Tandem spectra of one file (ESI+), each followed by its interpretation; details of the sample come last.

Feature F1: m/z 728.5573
moz: 294.3132; i: 0.012 / moz: 307.3004; i: 0.018; id: C21H39O+ / moz: 337.2748; i: 0.292; id: C21H37O3+ / moz: 339.2897; i: 0.231; id: C21H39O3+ / moz: 365.3096; i: 0.009 / moz: 390.2773; i: 0.105
moz: 392.2928; i: 0.205; id: C20H43NO4P+ / moz: 460.2792; i: 0.011 / moz: 462.3063; i: 0.013 / moz: 579.5347; i: 0.044; id: C37H71O4+ (loss of C4H8NO3P) / moz: 587.5394; i: 0.157; id: C39H71O3+ (loss of C2H8NO4P) / moz: 710.5515; i: 0.021; id: C41H77NO6P+ (loss of H2O)
moz: 728.5581; i: 1.000; id: C41H79NO7P+ (precursor)
Call: Likely formula C41H78NO7P ([M+H]+, ion C41H79NO7P+). Class: Glycerophospholipids. It comes off at 7.3 min.

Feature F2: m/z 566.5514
moz: 236.2383; i: 0.101; id: C16H30N+ / moz: 252.2686; i: 0.050; id: C17H34N+ / moz: 264.2693; i: 0.534; id: C18H34N+ / moz: 282.2792; i: 0.075; id: C18H36NO+ / moz: 530.5301; i: 0.102; id: C36H68NO+ (loss of 2 H2O) / moz: 548.5396; i: 1.000; id: C36H70NO2+ (loss of H2O)
moz: 566.5505; i: 0.156; id: C36H72NO3+ (precursor)
Call: ceramide; Cer 18:1;O2/18:0; C36H71NO3; [M+H]+. It comes off at 7.5 min.

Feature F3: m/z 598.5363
moz: 299.2594; i: 0.327; id: C18H35O3+ / moz: 311.2578; i: 0.032 / moz: 313.2743; i: 0.126; id: C19H37O3+ / moz: 325.2763; i: 0.124; id: C20H37O3+ / moz: 339.2919; i: 0.365; id: C21H39O3+ / moz: 563.5052; i: 1.000; id: C36H67O4+ (loss of H2O + NH3)
moz: 581.5153; i: 0.186; id: C36H69O5+ (loss of NH3)
Call: Likely formula C36H68O5 ([M+NH4]+, ion C36H72NO5+). Class: Glycerolipids. It comes off at 7.8 min.

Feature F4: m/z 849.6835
moz: 184.0734; i: 0.214 / moz: 666.6163; i: 0.118 / moz: 790.6085; i: 0.315; id: C45H86NNaO6P+ (loss of C3H9N) / moz: 791.6338; i: 1.000; id: C46H89NaO6P+ (loss of C2H6N2)
Call: Lipid SM 43:2;O2 (C48H95N2O6P, [M+Na]+); chains and positions are not fixed. It comes off at 8.0 min.

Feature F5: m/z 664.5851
moz: 252.2677; i: 0.048; id: C17H34N+ / moz: 264.2687; i: 0.256; id: C18H34N+ / moz: 282.2778; i: 0.041; id: C18H36NO+ / moz: 337.2733; i: 0.131; id: C21H37O3+ / moz: 339.2906; i: 0.255; id: C21H39O3+ / moz: 365.3055; i: 0.167; id: C23H41O3+
moz: 367.3222; i: 0.163; id: C23H43O3+ / moz: 616.6013; i: 0.049 / moz: 628.6033; i: 0.225 / moz: 629.5486; i: 1.000; id: C41H73O4+ (loss of H2O + NH3) / moz: 646.6116; i: 0.754 / moz: 647.5574; i: 0.244
moz: 664.5919; i: 0.772; id: C41H78NO5+ (precursor)
Call: The ion is C41H78NO5+. Class: Glycerolipids. It comes off at 8.3 min.

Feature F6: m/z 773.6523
moz: 184.0732; i: 0.113; id: C5H15NO4P+ / moz: 264.2695; i: 0.037; id: C18H34N+ / moz: 392.3884; i: 0.022 / moz: 614.6220; i: 0.220; id: C42H80NO+ (loss of C2H10NO5P) / moz: 632.6311; i: 0.698 / moz: 755.6442; i: 0.092; id: C44H88N2O5P+ (loss of H2O)
moz: 773.6504; i: 1.000; id: C44H90N2O6P+ (precursor)
Call: The ion is C44H90N2O6P+. Class: Organic phosphoric acids and derivatives. It comes off at 8.4 min.

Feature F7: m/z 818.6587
moz: 184.0733; i: 1.000; id: C5H15NO4P+ / moz: 185.0762; i: 0.310 / moz: 186.0775; i: 0.194 / moz: 760.5820; i: 0.703; id: C42H83NO8P+ (loss of C4H10) / moz: 800.7064; i: 0.038 / moz: 815.7027; i: 0.033
moz: 816.0870; i: 0.042
Call: phosphatidylcholine; PC 38:0; C46H92NO8P; [M+H]+. It comes off at 8.5 min.

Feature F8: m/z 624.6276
moz: 266.2847; i: 0.045; id: C18H36N+ / moz: 284.2957; i: 0.104; id: C18H38NO+ / moz: 340.3582; i: 0.073; id: C22H46NO+ / moz: 588.6093; i: 0.054; id: C40H78NO+ (loss of 2 H2O) / moz: 606.6190; i: 0.948; id: C40H80NO2+ (loss of H2O) / moz: 624.6299; i: 1.000; id: C40H82NO3+ (precursor)
Call: Lipid Cer 40:0;O2 (C40H81NO3, [M+H]+); chains and positions are not fixed. It comes off at 8.7 min.

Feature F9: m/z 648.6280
moz: 250.2538; i: 0.034 / moz: 262.2532; i: 0.420; id: C18H32N+ / moz: 264.2699; i: 0.054; id: C18H34N+ / moz: 280.2637; i: 0.062; id: C18H34NO+ / moz: 612.6088; i: 0.102; id: C42H78NO+ (loss of 2 H2O) / moz: 630.6199; i: 1.000; id: C42H80NO2+ (loss of H2O)
moz: 648.6277; i: 0.377; id: C42H82NO3+ (precursor)
Call: Likely formula C42H81NO3 ([M+H]+, ion C42H82NO3+). Class: Sphingolipids. It comes off at 8.7 min.

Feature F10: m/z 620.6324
moz: 266.2830; i: 0.187; id: C18H36N+ / moz: 284.2947; i: 0.031; id: C18H38NO+ / moz: 354.3768; i: 0.085 / moz: 427.0163; i: 0.011 / moz: 525.2176; i: 0.011 / moz: 602.6216; i: 0.267; id: C41H80NO+ (loss of H2O)
moz: 620.6313; i: 1.000; id: C41H82NO2+ (precursor)
Call: The ion is C41H82NO2+. Class: Sphingolipids. It comes off at 8.9 min.
Candidates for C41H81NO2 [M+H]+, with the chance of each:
CCCCCCCCCCCCCC=CC(O)C(C)NC(=O)CCCCCCCCCCCCCCCCCCCCCC (in silico): 0.21
other: 0.79

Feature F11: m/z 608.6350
moz: 268.3005; i: 0.233; id: C18H38N+ / moz: 286.3109; i: 0.041; id: C18H40NO+ / moz: 340.3582; i: 0.091; id: C22H46NO+ / moz: 590.6254; i: 0.284; id: C40H80NO+ (loss of H2O) / moz: 608.6337; i: 1.000; id: C40H82NO2+ (precursor)
Call: Likely formula C40H81NO2 ([M+H]+, ion C40H82NO2+). Class: Fatty Acyls. It comes off at 9.0 min.
Candidates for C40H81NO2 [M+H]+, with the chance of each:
N-[(2S,3R)-3-hydroxyoctadecan-2-yl]docosanamide, CCCCCCCCCCCCCCCCCCCCCC(=O)NC(C)C(O)CCCCCCCCCCCCCCC: 0.30
CCCCCCCCCCCCCCCCCCCCCC(=O)NC(CO)CCCCCCCCCCCCCCCC (in silico): 0.05
other: 0.65

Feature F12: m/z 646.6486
moz: 264.2682; i: 0.101; id: C18H34N+ / moz: 266.2839; i: 0.030; id: C18H36N+ / moz: 278.2840; i: 0.296; id: C19H36N+ / moz: 282.2785; i: 0.015; id: C18H36NO+ / moz: 292.3006; i: 0.027; id: C20H38N+ / moz: 296.2956; i: 0.045; id: C19H38NO+
moz: 368.3931; i: 0.012 / moz: 370.3545; i: 0.020 / moz: 441.2867; i: 0.011 / moz: 616.6310; i: 0.021 / moz: 628.6423; i: 0.079; id: C43H82NO+ (loss of H2O) / moz: 646.6497; i: 1.000; id: C43H84NO2+ (precursor)
Call: The ion is C43H84NO2+. Class: Sphingolipids. It comes off at 9.1 min.

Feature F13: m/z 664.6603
moz: 264.2683; i: 0.331; id: C18H34N+ / moz: 278.2834; i: 0.122; id: C19H36N+ / moz: 282.2783; i: 0.053; id: C18H36NO+ / moz: 628.6374; i: 0.122; id: C43H82NO+ (loss of 2 H2O) / moz: 646.6487; i: 1.000; id: C43H84NO2+ (loss of H2O) / moz: 664.6589; i: 0.234; id: C43H86NO3+ (precursor)
Call: Level 3: Cer 43:1;O2 | C43H85NO3 | [M+H]+. It comes off at 9.2 min.

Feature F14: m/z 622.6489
moz: 254.2819; i: 0.011 / moz: 264.2692; i: 0.007 / moz: 268.3019; i: 0.179; id: C18H38N+ / moz: 282.3162; i: 0.024; id: C19H40N+ / moz: 286.3095; i: 0.029; id: C18H40NO+ / moz: 354.3742; i: 0.074; id: C23H48NO+
moz: 371.0423; i: 0.011 / moz: 587.5647; i: 0.014 / moz: 604.6418; i: 0.229; id: C41H82NO+ (loss of H2O) / moz: 605.6032; i: 0.010 / moz: 620.6470; i: 0.025 / moz: 622.6465; i: 1.000; id: C41H84NO2+ (precursor)
Call: Likely formula C41H83NO2 ([M+H]+, ion C41H84NO2+). Class: Fatty Acyls. It comes off at 9.2 min.
Candidates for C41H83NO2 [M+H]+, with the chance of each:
CCCCCCCCCCCCCCCCCCCCCCC(=O)NC(C)C(O)CCCCCCCCCCCCCCC (in silico): 0.19
other: 0.81

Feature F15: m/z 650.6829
moz: 264.2696; i: 0.034; id: C18H34N+ / moz: 268.3028; i: 0.032 / moz: 282.3160; i: 0.172; id: C19H40N+ / moz: 300.3276; i: 0.039; id: C19H42NO+ / moz: 354.3745; i: 0.012 / moz: 368.3932; i: 0.047
moz: 382.4057; i: 0.014 / moz: 614.6304; i: 0.012 / moz: 632.6674; i: 0.363; id: C43H86NO+ (loss of H2O) / moz: 633.6357; i: 0.033 / moz: 650.6790; i: 1.000; id: C43H88NO2+ (precursor)
Call: Likely formula C43H87NO2 ([M+H]+, ion C43H88NO2+). Class: Sphingolipids. It comes off at 9.5 min.
Candidates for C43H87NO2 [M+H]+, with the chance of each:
CCCCCCCCCCCCCCCCCCCCCCCC(=O)NC(CC)C(O)CCCCCCCCCCCCCCC (in silico): 0.08
CCCCCCCCCCCCCCCCCCCCCCCC(=O)NC(C)C(O)CCCCCCCCCCCCCCCC (in silico): 0.07
other: 0.85

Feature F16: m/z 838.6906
moz: 493.4263; i: 0.066; id: C31H57O4+ / moz: 517.4280; i: 0.021; id: C33H57O4+ / moz: 519.4385; i: 0.012; id: C33H59O4+ / moz: 523.4742; i: 0.013; id: C33H63O4+ / moz: 537.4504; i: 0.016; id: C33H61O5+ / moz: 541.4295; i: 0.015; id: C35H57O4+
moz: 543.4417; i: 0.010; id: C35H59O4+ / moz: 551.5018; i: 0.119; id: C35H67O4+ / moz: 565.4847; i: 0.252; id: C35H65O5+ / moz: 573.4820; i: 0.016 / moz: 593.5146; i: 0.013; id: C37H69O5+ / moz: 597.4827; i: 0.010
moz: 599.5061; i: 0.047; id: C39H67O4+ / moz: 601.5187; i: 0.036; id: C39H69O4+ / moz: 623.5067; i: 0.022; id: C41H67O4+ / moz: 761.5062; i: 0.047 / moz: 773.5437; i: 0.030 / moz: 779.6138; i: 0.022
moz: 791.5594; i: 0.032 / moz: 821.6742; i: 0.052 / moz: 821.7275; i: 0.015 / moz: 838.6936; i: 1.000; id: C53H92NO6+ (precursor)
Call: Likely formula C53H88O6 ([M+NH4]+, ion C53H92NO6+). Class: Glycerolipids. It comes off at 9.6 min.

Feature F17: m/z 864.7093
moz: 519.4382; i: 0.087 / moz: 543.4408; i: 0.059; id: C35H59O4+ / moz: 551.5069; i: 0.120; id: C35H67O4+ / moz: 563.4689; i: 0.049; id: C35H63O5+ / moz: 565.4821; i: 1.000; id: C35H65O5+ / moz: 577.5186; i: 0.750; id: C37H69O4+
moz: 591.4995; i: 0.816; id: C37H67O5+ / moz: 593.5139; i: 0.032 / moz: 623.5055; i: 0.034 / moz: 847.6810; i: 0.046; id: C55H91O6+ (loss of NH3) / moz: 847.7390; i: 0.151
Call: Ion formula probably C55H94NO6+. It comes off at 9.6 min.

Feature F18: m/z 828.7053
moz: 236.2369; i: 0.033; id: C16H30N+ / moz: 262.2559; i: 0.024 / moz: 264.2689; i: 0.061; id: C18H34N+ / moz: 507.4385; i: 0.057; id: C32H59O4+ / moz: 509.4551; i: 0.035; id: C32H61O4+ / moz: 530.5305; i: 0.066; id: C36H68NO+
moz: 543.4403; i: 0.032; id: C35H59O4+ / moz: 544.5004; i: 0.031 / moz: 544.5266; i: 0.028 / moz: 546.5322; i: 0.051 / moz: 548.5449; i: 0.043; id: C36H70NO2+ / moz: 561.4928; i: 0.043; id: C36H65O4+
moz: 569.4586; i: 0.027; id: C37H61O4+ / moz: 571.4764; i: 0.035; id: C37H63O4+ / moz: 573.4851; i: 0.050; id: C37H65O4+ / moz: 575.5072; i: 0.063; id: C37H67O4+ / moz: 589.5229; i: 0.029; id: C38H69O4+ / moz: 599.5010; i: 0.027; id: C39H67O4+
moz: 746.6334; i: 0.031; id: C46H84NO6+ (loss of C6H10) / moz: 810.7689; i: 0.270 / moz: 811.6868; i: 0.041; id: C52H91O6+ (loss of NH3) / moz: 828.7026; i: 1.000; id: C52H94NO6+ (precursor)
Call: Formula only (level 4): ion C52H94NO6+; adduct uncertain. It comes off at 9.8 min.

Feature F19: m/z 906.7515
moz: 263.2383; i: 0.017; id: C18H31O+ / moz: 337.2785; i: 0.023; id: C24H35N+• / moz: 525.4720; i: 0.027 / moz: 550.4959; i: 0.022 / moz: 561.4879; i: 0.164; id: C36H65O4+ / moz: 578.5956; i: 0.020
moz: 597.4907; i: 0.119; id: C39H65O4+ / moz: 599.5026; i: 0.193; id: C39H67O4+ / moz: 601.5123; i: 0.144 / moz: 609.4930; i: 0.028; id: C40H65O4+ / moz: 623.4915; i: 0.018 / moz: 625.5245; i: 0.019; id: C41H69O4+
moz: 649.5201; i: 0.044; id: C43H69O4+ / moz: 824.6949; i: 0.029; id: C56H90NO3+ (loss of C2H10O3) / moz: 879.7411; i: 0.068; id: C57H99O6+ (loss of HCN) / moz: 879.7828; i: 0.017 / moz: 888.8152; i: 0.115 / moz: 889.7333; i: 0.023; id: C58H97O6+ (loss of NH3)
moz: 889.7776; i: 0.015 / moz: 896.7429; i: 0.017 / moz: 896.7754; i: 0.042 / moz: 906.7568; i: 1.000; id: C58H100NO6+ (precursor)
Call: Lipid: TG 55:8 (C58H96O6, [M+NH4]+). It comes off at 10.1 min.

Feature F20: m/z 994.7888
moz: 171.1177; i: 0.006 / moz: 217.0167; i: 0.010 / moz: 311.2334; i: 0.011 / moz: 385.2856; i: 0.009 / moz: 649.5204; i: 0.191; id: C43H69O4+ / moz: 671.4802; i: 0.008
moz: 673.5162; i: 0.008; id: C45H69O4+ / moz: 695.4910; i: 0.021; id: C46H65NO4+• / moz: 695.5200; i: 0.011 / moz: 758.5891; i: 0.006 / moz: 799.6885; i: 0.020; id: C54H89NO3+• / moz: 800.6796; i: 0.149; id: C50H90NO6+ (loss of C15H14)
moz: 800.7319; i: 0.007 / moz: 849.6878; i: 0.009 / moz: 875.7272; i: 0.007 / moz: 876.7147; i: 0.010 / moz: 931.4890; i: 0.009 / moz: 959.7654; i: 0.007
moz: 977.7563; i: 0.046; id: C65H101O6+ (loss of NH3) / moz: 994.7805; i: 1.000; id: C65H104NO6+ (precursor)
Call: The ion is C65H104NO6+. Class: Glycerolipids. It comes off at 10.1 min.

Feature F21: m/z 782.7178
moz: 184.0723; i: 0.107; id: C9H12O4+• / moz: 495.4347; i: 0.074 / moz: 509.4567; i: 0.579; id: C32H61O4+ / moz: 523.4702; i: 0.441; id: C33H63O4+ / moz: 537.4861; i: 0.497; id: C34H65O4+ / moz: 551.5033; i: 0.087; id: C35H67O4+
moz: 565.5164; i: 0.048; id: C36H69O4+ / moz: 782.7224; i: 1.000; id: C48H96NO6+ (precursor)
Call: Ion formula probably C48H96NO6+. It comes off at 10.2 min.

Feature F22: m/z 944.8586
moz: 59.0622; i: 0.006 / moz: 573.4884; i: 0.013; id: C37H65O4+ / moz: 575.5002; i: 0.030 / moz: 577.5167; i: 0.008; id: C37H69O4+ / moz: 587.5025; i: 0.013; id: C38H67O4+ / moz: 601.5176; i: 0.059; id: C39H69O4+
moz: 603.5345; i: 0.073; id: C39H71O4+ / moz: 617.5490; i: 0.007 / moz: 631.5623; i: 0.012 / moz: 643.5634; i: 0.013; id: C42H75O4+ / moz: 644.5711; i: 0.007 / moz: 645.5801; i: 0.190; id: C42H77O4+
moz: 647.5957; i: 0.111; id: C42H79O4+ / moz: 649.6142; i: 0.012; id: C42H81O4+ / moz: 659.5992; i: 0.014; id: C43H79O4+ / moz: 671.5944; i: 0.040; id: C44H79O4+ / moz: 673.6095; i: 0.020 / moz: 687.6303; i: 0.009; id: C45H83O4+
moz: 926.9282; i: 0.029 / moz: 927.8386; i: 0.025; id: C60H111O6+ (loss of NH3) / moz: 944.8602; i: 1.000; id: C60H114NO6+ (precursor)
Call: Level 3: TG 57:3 | C60H110O6 | [M+NH4]+. Only the total of carbons and double bonds is known. It comes off at 11.1 min.

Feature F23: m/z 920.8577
moz: 521.4480; i: 0.010 / moz: 535.4716; i: 0.016; id: C34H63O4+ / moz: 549.4886; i: 0.021; id: C35H65O4+ / moz: 551.5213; i: 0.007 / moz: 563.5032; i: 0.028; id: C36H67O4+ / moz: 577.5206; i: 0.072; id: C37H69O4+
moz: 591.5319; i: 0.038; id: C38H71O4+ / moz: 591.5581; i: 0.010 / moz: 605.5554; i: 0.035; id: C39H73O4+ / moz: 607.5623; i: 0.015 / moz: 619.5628; i: 0.076 / moz: 621.5812; i: 0.145; id: C40H77O4+
moz: 633.5803; i: 0.039; id: C41H77O4+ / moz: 635.5941; i: 0.023 / moz: 646.5950; i: 0.007; id: C38H80NO6+ / moz: 647.5971; i: 0.152; id: C42H79O4+ / moz: 649.6124; i: 0.076; id: C42H81O4+ / moz: 661.6115; i: 0.042; id: C43H81O4+
moz: 663.6237; i: 0.014 / moz: 675.6337; i: 0.025; id: C44H83O4+ / moz: 677.6306; i: 0.007 / moz: 920.8597; i: 1.000; id: C58H114NO6+ (precursor)
Call: Likely formula C58H110O6 ([M+NH4]+, ion C58H114NO6+). Class: Glycerolipids. It comes off at 11.3 min.

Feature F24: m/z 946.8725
moz: 263.2405; i: 0.006 / moz: 547.4711; i: 0.008; id: C35H63O4+ / moz: 561.4851; i: 0.013; id: C36H65O4+ / moz: 575.5048; i: 0.094; id: C37H67O4+ / moz: 577.5175; i: 0.029; id: C37H69O4+ / moz: 589.5162; i: 0.037; id: C38H69O4+
moz: 603.5343; i: 0.081; id: C39H71O4+ / moz: 605.5488; i: 0.007; id: C39H73O4+ / moz: 617.5470; i: 0.011 / moz: 631.5658; i: 0.007; id: C41H75O4+ / moz: 633.5775; i: 0.006 / moz: 645.5847; i: 0.036; id: C42H77O4+
moz: 647.5966; i: 0.174; id: C42H79O4+ / moz: 649.6084; i: 0.146 / moz: 659.5949; i: 0.028; id: C43H79O4+ / moz: 661.6121; i: 0.024; id: C43H81O4+ / moz: 673.6104; i: 0.126; id: C44H81O4+ / moz: 675.6321; i: 0.039; id: C44H83O4+
moz: 687.6276; i: 0.010; id: C45H83O4+ / moz: 689.6398; i: 0.009 / moz: 929.8444; i: 0.010 / moz: 946.8789; i: 1.000; id: C60H116NO6+ (precursor)
Call: Likely formula C60H112O6 ([M+NH4]+, ion C60H116NO6+). Class: Glycerolipids. It comes off at 11.3 min.

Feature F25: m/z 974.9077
moz: 575.5029; i: 0.056; id: C37H67O4+ / moz: 577.5134; i: 0.016 / moz: 589.5128; i: 0.037 / moz: 603.5318; i: 0.144; id: C39H71O4+ / moz: 617.5519; i: 0.014; id: C40H73O4+ / moz: 661.6063; i: 0.015
moz: 673.6055; i: 0.057; id: C43H79NO4+• / moz: 675.6269; i: 0.256; id: C44H83O4+ / moz: 677.6424; i: 0.115; id: C44H85O4+ / moz: 687.6180; i: 0.013 / moz: 687.6433; i: 0.011 / moz: 689.6400; i: 0.019
moz: 701.6398; i: 0.100 / moz: 703.6613; i: 0.021; id: C46H87O4+ / moz: 703.6842; i: 0.008 / moz: 957.9139; i: 0.010 / moz: 974.9012; i: 1.000
Call: Precursor ion composition C62H120NO6+; no structure assigned. It comes off at 11.5 min.

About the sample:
Organism or sample type: Homo sapiens
Run details: method: positive mode QTOF; clinical group: healthy control; material: fasted plasma
Project: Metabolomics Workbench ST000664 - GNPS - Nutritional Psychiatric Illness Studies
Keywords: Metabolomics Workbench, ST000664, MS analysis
